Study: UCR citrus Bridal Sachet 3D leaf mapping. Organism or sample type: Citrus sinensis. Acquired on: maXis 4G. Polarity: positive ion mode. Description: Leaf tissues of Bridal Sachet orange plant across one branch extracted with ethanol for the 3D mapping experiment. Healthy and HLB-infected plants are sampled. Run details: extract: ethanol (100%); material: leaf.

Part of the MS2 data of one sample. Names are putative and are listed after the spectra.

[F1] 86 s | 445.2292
intense, > 50 %: m/z 283.1743 [C12H27O7+]
moderate, 15–50 %: m/z 133.0844 [C6H13O3+]; 145.0271 [C9H5O2+]
faint, ≤ 15 %: m/z 89.0561; 103.0346; 129.0847; 133.0423; 177.0511; 177.1064; 178.1102; 185.0565; 212.0451; 221.1467; 242.0909; 249.1306 [C11H21O6+]; 267.1427 [C11H23O7+]; 284.1808; 285.1767; 321.0920; 409.9882; 411.2178; 430.0263
[F2] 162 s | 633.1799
intense, > 50 %: m/z 633.1817 [C28H34NaO15+ (precursor)]
moderate, 15–50 %: m/z 303.0876 [C16H15O6+]; 476.1158
faint, ≤ 15 %: m/z 147.0629; 153.0162; 171.0289 [C7H7O5+]; 177.0509 [C8H10NaO3+]; 237.0194; 304.0903; 305.0934; 325.0699; 331.1026 [C14H19O9+]; 360.0434; 377.0620 [C19H14NaO7+]; 395.0574; 477.1188; 504.1067; 630.1694; 630.6798; 631.1637; 631.2483; 631.6694
[F3] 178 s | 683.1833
intense, > 50 %: m/z 377.0889
faint, ≤ 15 %: m/z 127.0369 [C6H7O3+]; 145.0490 [C6H9O4+]; 147.0627; 163.0588; 163.1119; 191.0700; 200.0721; 211.0936; 287.0245; 319.0484 [C8H15O13+]; 344.0516; 347.0418; 348.0405; 362.0655; 363.0839; 378.0944; 379.0978; 395.1732; 415.1624; 533.7743; 683.1754 [C30H35O18+ (precursor)]
[F4] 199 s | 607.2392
intense, > 50 %: m/z 207.0662 [C11H11O4+]
moderate, 15–50 %: m/z 175.0377 [C10H7O3+]; 301.0681 [C16H13O6+]; 369.1222
faint, ≤ 15 %: m/z 119.0430; 131.0490 [C9H7O+]; 147.0412; 153.0181 [C7H5O4+]; 177.0565; 177.1604; 208.0680; 280.1306; 286.0527; 289.2546; 303.0878 [C16H15O6+]; 317.1175 [C21H17O3+]; 329.0640 [C17H13O7+]; 343.2828; 345.0923 [C18H17O7+]; 346.0950; 351.1137 [C10H23O13+]; 359.1209
[F5] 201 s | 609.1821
intense, > 50 %: m/z 207.0648 [C11H11O4+]; 301.0688 [C16H13O6+]; 303.0904 [C9H19O11+]
moderate, 15–50 %: m/z 153.0177 [C7H5O4+]; 208.0706; 269.1772; 607.1720
faint, ≤ 15 %: m/z 127.0336; 133.0952; 148.0328; 171.0333; 175.0327; 177.0528 [C10H9O3+]; 269.0834 [C9H17O9+]; 286.0346; 289.2513; 302.0803; 307.2674; 359.1086 [C19H19O7+]; 369.1296 [C21H21O6+]; 517.3201; 607.2734
[F6] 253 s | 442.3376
intense, > 50 %: m/z 175.1340; 425.3093 [C21H45O8+]
moderate, 15–50 %: m/z 117.0872; 233.1730 [C12H25O4+]; 426.3139; 442.3353 [C21H48NO8+ (precursor)]
faint, ≤ 15 %: m/z 85.0233; 135.0998 [C6H15O3+]; 203.1479; 215.1098; 232.1244; 244.9959; 249.1037; 251.1839 [C12H27O5+]; 309.2262 [C15H33O6+]; 332.0819; 363.2021; 367.2718; 381.0965; 384.1089; 410.1026; 423.3396
[F7] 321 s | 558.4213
intense, > 50 %: m/z 117.0893 [C6H13O2+]; 175.1320 [C9H19O3+]; 541.3983; 558.4218 [C27H60NO10+ (precursor)]
moderate, 15–50 %: m/z 176.1315; 233.1754 [C12H25O4+]; 251.1877; 349.2632; 391.0939; 542.3962
faint, ≤ 15 %: m/z 99.0752; 135.0989; 181.0564; 291.2233; 308.6817; 367.2614; 371.1844; 403.1217; 507.2487; 543.4204; 551.2399; 556.2801
[F8] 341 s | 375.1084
intense, > 50 %: m/z 343.0826 [C18H15O7+]; 373.1297
moderate, 15–50 %: m/z 344.0841
faint, ≤ 15 %: m/z 183.0276 [C8H7O5+]; 211.0233 [C9H7O6+]; 229.0361; 269.0808; 271.0600 [C15H11O5+]; 282.0530; 283.0598; 297.0758 [C17H13O5+]; 298.0794; 299.0557; 300.0629; 314.0780; 315.0872; 325.0711 [C18H13O6+]; 328.0584; 345.0894; 358.1049; 359.1068; 375.1092 [C19H19O8+ (precursor)]
[F9] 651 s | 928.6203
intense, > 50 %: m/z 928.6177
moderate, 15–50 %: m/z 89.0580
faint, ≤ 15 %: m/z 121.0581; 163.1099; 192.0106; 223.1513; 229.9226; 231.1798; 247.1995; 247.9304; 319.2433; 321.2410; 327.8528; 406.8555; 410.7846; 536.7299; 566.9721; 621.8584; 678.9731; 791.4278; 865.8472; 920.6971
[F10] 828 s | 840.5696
intense, > 50 %: m/z 840.5682 [C42H82NO15+ (precursor)]
moderate, 15–50 %: m/z 669.4246
faint, ≤ 15 %: m/z 87.0413; 89.0568; 115.0722; 121.0610; 133.0827; 147.0784 [C10H11O+]; 177.1115 [C8H17O4+]; 191.1033; 233.1902 [C16H25O+]; 277.2155 [C18H29O2+]; 321.2424 [C20H33O3+]; 419.2281 [C20H35O9+]; 479.2479 [C22H39O11+]; 670.4220; 713.4461; 714.4509; 726.1984; 773.4296; 823.5462 [C42H79O15+]; 824.5497

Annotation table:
F1 (445.2292): Composition C18H37O12+; not identified further. Another ion of the same compound would help confirm this.
F2 (633.1799): [M+Na]+ of C28H34O15: Hesperidin, COc1ccc(C2CC(=O)c3c(O)cc(OC4OC(COC5OC(C)C(O)C(O)C5O)C(O)C(O)C4O)cc3O2)cc1O, or an isomer much like it. Likely class: Flavonoids. Confidence 0.92.
Possible structures for C28H34O15 [M+Na]+ (probability): Hesperidin, COc1ccc(C2CC(=O)c3c(O)cc(OC4OC(COC5OC(C)C(O)C(O)C5O)C(O)C(O)C4O)cc3O2)cc1O: 36%; Clematin, COc1cc(C2CC(=O)c3c(O)cc(OC4OC(COC5OC(C)C(O)C(O)C5O)C(O)C(O)C4O)cc3O2)ccc1O: 11%; Neohesperidin, COc1ccc(C2CC(=O)c3c(O)cc(OC4OC(CO)C(O)C(O)C4OC4OC(C)C(O)C(O)C4O)cc3O2)cc1O: 7%; COc1cc(C2CC(=O)c3c(O)cc(OC4OC(CO)C(O)C(O)C4OC4OC(C)C(O)C(O)C4O)cc3O2)ccc1O: 5%; COc1ccc(C2CC(=O)c3c(O)cc(OC4OC(C(O)C5OC(C)C(O)C(O)C5O)C(O)C(O)C4O)cc3O2)cc1O: 3%; other: 38%
F3 (683.1833): Likely formula C30H34O18 ([M+H]+, ion C30H35O18+). Confidence 0.91.
F4 (607.2392): Composition C30H39O13+; not identified further.
F5 (609.1821): Composition C28H33O15+; not identified further. Likely class: Flavonoids.
F6 (442.3376): Composition C21H48NO8+; not identified further. Likely class: Organooxygen compounds. Confidence 0.98.
F7 (558.4213): Composition C27H60NO10+; not identified further. Another ion of the same compound would help confirm this. Confidence 0.94.
F8 (375.1084): Likely formula C19H18O8 ([M+H]+, ion C19H19O8+). Likely class: Flavonoids.
F9 (928.6203): No annotation.
F10 (840.5696): Composition C42H82NO15+; not identified further. Confidence 0.93.
